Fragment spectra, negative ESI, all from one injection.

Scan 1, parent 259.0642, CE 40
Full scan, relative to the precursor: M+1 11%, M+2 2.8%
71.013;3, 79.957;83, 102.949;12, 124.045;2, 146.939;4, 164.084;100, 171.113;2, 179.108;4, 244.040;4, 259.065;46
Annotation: Ion C11H15O5S-, likely [M-H]- of C11H16O5S; structure open. (p = 0.99). Retention 652 s.
Assigned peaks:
- m/z 164.084 C10H12O2-•
- m/z 179.108 C11H15O2-
- m/z 259.065 C11H15O5S- precursor
Candidates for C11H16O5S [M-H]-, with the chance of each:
- (2-tert-butyl-4-methoxyphenyl) hydrogen sulfate, COc1ccc(OS(=O)(=O)O)c(C(C)(C)C)c1, p=0.06
- COc1cc(C)c(OS(=O)(=O)O)cc1C(C)C (in silico), p=0.04
- not listed, p=0.90

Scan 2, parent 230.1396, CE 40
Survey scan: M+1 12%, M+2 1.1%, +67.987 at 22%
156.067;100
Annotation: Ion C11H20NO4-, likely [M-H]- of C11H21NO4; structure open. (p = 0.92). Retention 655 s.
Assigned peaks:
- m/z 156.067 C7H10NO3-
Candidates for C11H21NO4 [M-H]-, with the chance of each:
- CC(C)CC(NC(=O)OC(C)(C)C)C(=O)O, p=0.26
- Boc-isoleucine, CCC(C)C(NC(=O)OC(C)(C)C)C(=O)O, p=0.09
- CC(C)(C)OC(=O)NC(C(=O)O)C(C)(C)C, p=0.05
- not listed, p=0.60

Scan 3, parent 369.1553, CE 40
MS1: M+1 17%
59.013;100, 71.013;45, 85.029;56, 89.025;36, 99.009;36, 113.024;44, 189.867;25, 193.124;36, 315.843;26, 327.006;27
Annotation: The ion is C18H25O8-. (p = 0.98). Retention 654 s.
Assigned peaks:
- m/z 59.013 C2H3O2-
- m/z 71.013 C3H3O2-
- m/z 85.029 C4H5O2-
- m/z 89.025 C3H5O3-
- m/z 99.009 C4H3O3-
- m/z 113.024 C5H5O3-
- m/z 193.124 C12H17O2-
Candidates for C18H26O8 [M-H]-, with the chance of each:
- CC(C)(C)Cc1cc(CO)ccc1OC1OC(C(=O)O)C(O)C(O)C1O, p=0.13
- CC(C)c1cc(OC2OC(C(=O)O)C(O)C(O)C2O)cc(C(C)C)c1O, p=0.11
- not listed, p=0.76

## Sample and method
Organism: Canis lupus familiaris
Mass spectrometer: Thermo Q Exactive Orbitrap
Sample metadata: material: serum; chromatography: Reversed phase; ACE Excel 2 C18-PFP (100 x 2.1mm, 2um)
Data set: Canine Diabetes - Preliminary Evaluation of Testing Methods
